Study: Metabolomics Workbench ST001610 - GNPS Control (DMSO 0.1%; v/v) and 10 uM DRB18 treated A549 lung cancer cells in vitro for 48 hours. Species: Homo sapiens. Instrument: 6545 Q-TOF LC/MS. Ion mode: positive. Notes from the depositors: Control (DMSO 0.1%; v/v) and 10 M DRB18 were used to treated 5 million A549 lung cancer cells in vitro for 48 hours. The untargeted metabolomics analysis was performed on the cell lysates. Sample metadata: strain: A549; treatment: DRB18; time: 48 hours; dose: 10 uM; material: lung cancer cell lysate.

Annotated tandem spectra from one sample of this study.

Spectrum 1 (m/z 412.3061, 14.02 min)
60.0800=33 [C3H10N+]
67.0531=8
81.0683=20
85.0279=100 [C4H5O2+]
86.0322=7
95.0854=15 [C7H11+]
109.1013=7 [C8H13+]
114.0967=7
135.1138=12
147.1133=9
184.0685=11
191.1761=11
313.2580=7
412.3066=96 [C23H42NO5+ precursor]
Interpretation: Level 3: CAR 16:2;O | C23H41NO5 | [M+H]+.

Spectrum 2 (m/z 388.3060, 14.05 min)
60.0802=11 [C3H10N+]
85.0282=100 [C4H5O2+]
103.0356=7
145.0504=18
311.2221=6 [C18H31O4+ (loss of C3H11NO)]
388.3061=41 [C21H42NO5+ precursor]
Interpretation: Lipid: CAR 14:0;O (C21H41NO5, [M+H]+).

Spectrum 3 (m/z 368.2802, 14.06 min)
60.0805=16 [C3H10N+]
67.0549=5 [C5H7+]
81.0711=4
85.0287=100 [C4H5O2+]
109.1006=6 [C8H13+]
111.0798=5 [C7H11O+]
133.1013=5 [C10H13+]
147.1177=6
157.0477=5
189.1673=5
368.2779=30 [C21H38NO4+ precursor]
Interpretation: Ion formula C21H38NO4+; adduct and structure open. Class: Fatty Acyls. (p = 1.00)

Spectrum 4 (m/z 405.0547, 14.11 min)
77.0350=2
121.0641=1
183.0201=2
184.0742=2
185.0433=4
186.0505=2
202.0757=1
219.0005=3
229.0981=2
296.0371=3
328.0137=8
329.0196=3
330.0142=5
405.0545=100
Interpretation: No annotation.

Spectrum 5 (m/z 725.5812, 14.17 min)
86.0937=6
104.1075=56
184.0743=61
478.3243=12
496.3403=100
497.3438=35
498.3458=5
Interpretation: Unknown.

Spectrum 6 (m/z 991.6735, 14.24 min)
104.1066=18 [C5H14NO+]
184.0735=20 [C5H15NO4P+]
496.3422=100 [C31H46NO4+]
497.3439=21
991.6691=7 [C48H101N2O14P2+ precursor]
Interpretation: Ion formula C48H101N2O14P2+; adduct and structure open. Class: Glycerophospholipids. (p = 0.98)

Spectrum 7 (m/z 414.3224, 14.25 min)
60.0800=9 [C3H10N+]
69.0687=5
81.0693=6 [C6H9+]
85.0278=100 [C4H5O2+]
91.0518=4
97.0988=4
100.1083=4
109.1019=7 [C8H13+]
119.0849=40 [C9H11+]
135.0790=5
145.0475=8
184.0757=6
414.3223=49 [C23H44NO5+ precursor]
Interpretation: Level 3: CAR 16:1;O | C23H43NO5 | [M+H]+.

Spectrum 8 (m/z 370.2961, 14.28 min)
60.0814=18 [C3H10N+]
85.0283=100 [C4H5O2+]
107.0834=5
144.1038=6
191.1774=5
311.2230=8
312.2238=5
370.2933=33 [C21H40NO4+ precursor]
Interpretation: Fragments are those of a acylcarnitine. Mass fits CAR 14:1, C21H39NO4, as [M+H]+.

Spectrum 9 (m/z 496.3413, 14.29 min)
86.0961=5 [C5H12N+]
104.1074=60 [C5H14NO+]
184.0741=100
185.0770=4
478.3299=5 [C24H49NO6P+ (loss of H2O)]
496.3413=18 [C24H51NO7P+ precursor]
Interpretation: [M+H]+ of LPC 16:0, C24H50NO7P (rule-based lipid annotation).

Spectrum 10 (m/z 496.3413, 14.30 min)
86.0965=6 [C5H12N+]
104.1074=65 [C5H14NO+]
184.0744=100 [C12H10NO+]
185.0771=5
478.3304=5 [C24H49NO6P+ (loss of H2O)]
496.3419=19 [C24H51NO7P+ precursor]
Interpretation: Level 3: LPC 16:0 | C24H50NO7P | [M+H]+.

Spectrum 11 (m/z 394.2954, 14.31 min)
57.0322=5
60.0808=37 [C3H10N+]
69.0682=10
81.0686=5
85.0276=100 [C4H5O2+]
93.0701=13 [C7H9+]
95.0850=7 [C7H11+]
107.0841=8
121.0995=11
144.1037=10
145.0994=4
157.0510=8
191.1777=5
394.2943=45 [C23H40NO4+ precursor]
Interpretation: Ion formula C23H40NO4+; adduct and structure open. Class: Fatty Acyls. (p = 1.00)

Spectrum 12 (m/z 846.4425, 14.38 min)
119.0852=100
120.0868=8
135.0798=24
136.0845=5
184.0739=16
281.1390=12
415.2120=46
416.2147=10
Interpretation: No annotation.

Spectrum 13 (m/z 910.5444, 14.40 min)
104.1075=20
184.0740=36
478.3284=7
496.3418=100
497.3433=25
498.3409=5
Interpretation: Unknown.

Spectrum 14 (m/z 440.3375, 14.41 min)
60.0804=18 [C3H10N+]
69.0695=5 [C5H9+]
81.0701=9 [C6H9+]
85.0279=100 [C4H5O2+]
87.0441=4 [C4H7O2+]
95.0849=10 [C7H11+]
121.0996=4
123.1161=7 [C9H15+]
144.1023=7 [C7H14NO2+]
145.0488=9 [C6H9O4+]
440.3377=89 [C25H46NO5+ precursor]
Interpretation: [M+H]+ of CAR 18:2;O, C25H45NO5 (rule-based lipid annotation).

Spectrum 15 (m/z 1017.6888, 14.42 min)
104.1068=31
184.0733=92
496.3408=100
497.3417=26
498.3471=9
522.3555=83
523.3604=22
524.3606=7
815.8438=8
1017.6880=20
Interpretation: Not annotated.

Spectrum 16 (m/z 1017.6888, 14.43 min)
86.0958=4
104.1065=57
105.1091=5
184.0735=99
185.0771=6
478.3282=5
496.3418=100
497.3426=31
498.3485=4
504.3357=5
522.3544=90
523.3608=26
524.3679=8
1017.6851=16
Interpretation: No confident match or formula.

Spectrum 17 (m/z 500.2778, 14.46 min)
67.0524=32
79.0533=29 [C6H7+]
81.0705=33 [C6H9+]
93.0695=27 [C7H9+]
95.0853=45 [C7H11+]
104.1051=22
117.0699=18 [C9H9+]
119.0838=18
121.1019=30
129.0549=29 [C6H9O3+]
184.0727=20 [C5H15NO4P+]
197.1337=21
359.2593=100
360.2636=44
Interpretation: Ion formula C25H43NO7P+; adduct and structure open. Class: Glycerophospholipids. (p = 0.97)

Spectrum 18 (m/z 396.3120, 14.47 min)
60.0803=21 [C3H10N+]
69.0688=12 [C5H9+]
83.0855=8 [C6H11+]
85.0282=100 [C4H5O2+]
86.0320=5
95.0855=6 [C7H11+]
144.0991=4
396.3111=46 [C23H42NO4+ precursor]
Interpretation: Ion formula C23H42NO4+; adduct and structure open. Class: Fatty Acyls. (p = 1.00)

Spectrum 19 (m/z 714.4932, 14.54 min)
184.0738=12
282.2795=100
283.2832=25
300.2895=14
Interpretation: Unknown.

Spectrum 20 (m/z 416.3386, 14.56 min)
60.0801=16 [C3H10N+]
85.0281=100 [C4H5O2+]
119.0869=37
120.0884=21
144.1014=5 [C7H14NO2+]
145.0500=15 [C6H9O4+]
195.1193=4
357.2640=5 [C20H37O5+ (loss of C3H9N)]
416.3362=85 [C23H46NO5+ precursor]
Interpretation: [M+H]+ of CAR 16:0;O, C23H45NO5 (rule-based lipid annotation).

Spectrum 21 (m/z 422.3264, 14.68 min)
58.0723=7
60.0801=27 [C3H10N+]
67.0548=14 [C5H7+]
81.0701=25 [C6H9+]
82.0717=7
85.0275=100 [C4H5O2+]
93.0695=7 [C7H9+]
95.0854=28 [C7H11+]
97.1024=7
138.0996=8
163.1467=9
173.1329=11 [C13H17+]
243.2120=8
422.3271=72 [C25H44NO4+ precursor]
Interpretation: Ion formula C25H44NO4+; adduct and structure open. Class: Fatty Acyls. (p = 1.00)

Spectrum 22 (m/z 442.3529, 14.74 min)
57.0715=4
60.0807=27 [C3H10N+]
67.0545=6 [C5H7+]
69.0709=14
81.0703=8 [C6H9+]
85.0287=100 [C4H5O2+]
86.0314=5
93.0661=6
95.0827=5
97.0987=7
103.0403=12
145.0478=16
442.3530=77 [C25H48NO5+ precursor]
Interpretation: Fragments are those of a acylcarnitine. Mass fits CAR 18:1;O, C25H47NO5, as [M+H]+.

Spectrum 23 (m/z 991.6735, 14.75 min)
104.1069=24 [C5H14NO+]
184.0742=26
478.3303=6
496.3390=100
497.3423=25
498.3471=5
991.6697=8 [C48H101N2O14P2+ precursor]
Interpretation: Ion formula C48H101N2O14P2+; adduct and structure open. Class: Glycerophospholipids. (p = 0.98)

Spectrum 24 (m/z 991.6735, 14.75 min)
104.1065=36 [C5H14NO+]
184.0732=25 [C5H15NO4P+]
478.3226=6
496.3401=100
497.3414=27
498.3453=6
991.6638=11 [C48H101N2O14P2+ precursor]
Interpretation: Ion formula C48H101N2O14P2+; adduct and structure open. Class: Glycerophospholipids. (p = 0.98)

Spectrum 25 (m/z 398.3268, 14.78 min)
60.0799=18 [C3H10N+]
85.0283=100 [C4H5O2+]
86.0296=5
109.1001=5 [C8H13+]
144.1010=4 [C7H14NO2+]
398.3258=41 [C23H44NO4+ precursor]
Interpretation: Ion formula C23H44NO4+; adduct and structure open. Class: Fatty Acyls. (p = 1.00)

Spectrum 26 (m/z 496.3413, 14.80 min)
86.0962=5 [C5H12N+]
104.1070=68 [C5H14NO+]
184.0742=100
185.0767=5
478.3295=4 [C24H49NO6P+ (loss of H2O)]
496.3403=16 [C24H51NO7P+ precursor]
Interpretation: lysophosphatidylcholine; LPC 16:0; C24H50NO7P; [M+H]+.

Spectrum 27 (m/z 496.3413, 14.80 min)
86.0958=7 [C5H12N+]
104.1071=69 [C5H14NO+]
184.0741=100
185.0771=5
478.3289=5 [C24H49NO6P+ (loss of H2O)]
496.3403=17 [C24H51NO7P+ precursor]
Interpretation: LPC 16:0, C24H50NO7P, [M+H]+; lysophosphatidylcholine by its class-specific fragments.

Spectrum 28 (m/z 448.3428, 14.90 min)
55.0534=11 [C4H7+]
60.0803=34 [C3H10N+]
67.0543=19 [C5H7+]
81.0697=21 [C6H9+]
83.0855=11 [C6H11+]
85.0282=100 [C4H5O2+]
93.0685=22
95.0845=18 [C7H11+]
107.0870=13
119.0840=12
121.0987=22
144.1018=12 [C7H14NO2+]
311.2578=50 [C19H35O3+]
448.3420=86 [C27H46NO4+ precursor]
Interpretation: Ion formula C27H46NO4+; adduct and structure open. Class: Fatty Acyls. (p = 1.00)

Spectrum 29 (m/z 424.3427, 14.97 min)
60.0807=16 [C3H10N+]
69.0686=7
83.0855=6 [C6H11+]
85.0279=100 [C4H5O2+]
86.0314=6
95.0853=6 [C7H11+]
97.0991=6
424.3421=43 [C25H46NO4+ precursor]
Interpretation: Ion formula C25H46NO4+; adduct and structure open. Class: Fatty Acyls. (p = 1.00)

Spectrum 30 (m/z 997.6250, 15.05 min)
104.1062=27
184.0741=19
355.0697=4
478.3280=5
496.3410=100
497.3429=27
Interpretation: No confident match or formula.

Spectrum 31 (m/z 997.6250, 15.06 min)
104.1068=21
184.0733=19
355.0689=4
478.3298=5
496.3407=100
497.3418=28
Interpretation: Unassigned.

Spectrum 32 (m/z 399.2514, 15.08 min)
55.0539=26 [C4H7+]
57.0694=100 [C4H9+]
58.0713=9
60.0798=6
83.0859=33 [C6H11+]
85.0267=39
95.0848=7
98.9830=17 [H4O4P+]
99.0788=7
101.0400=8
101.0953=85 [C6H13O+]
137.0435=7
143.0111=22
199.0731=66 [C6H16O5P+]
Interpretation: [M+H]+ of C18H39O7P. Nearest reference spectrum Tri(butoxyethyl)phosphate, CCCCOCCOP(=O)(OCCOCCCC)OCCOCCCC; the fit is partial, so an isomer is as likely. Belongs to Organic phosphoric acids and derivatives.

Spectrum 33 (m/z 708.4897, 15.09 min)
57.0701=30 [C4H9+]
87.0421=25
89.0593=100 [C4H9O2+]
131.0725=9
133.0858=75 [C6H13O3+]
134.0906=9
177.1109=21 [C8H17O4+]
184.0746=22 [C12H10NO+]
209.1161=16 [C12H17O3+]
233.1907=12 [C16H25O+]
277.2163=41 [C18H29O2+]
278.2167=10
303.2317=9 [C20H31O2+]
691.4598=9 [C36H67O12+ (loss of NH3)]
Interpretation: Ion formula C36H70NO12+; adduct and structure open. Class: Benzene and substituted derivatives. (p = 0.99)
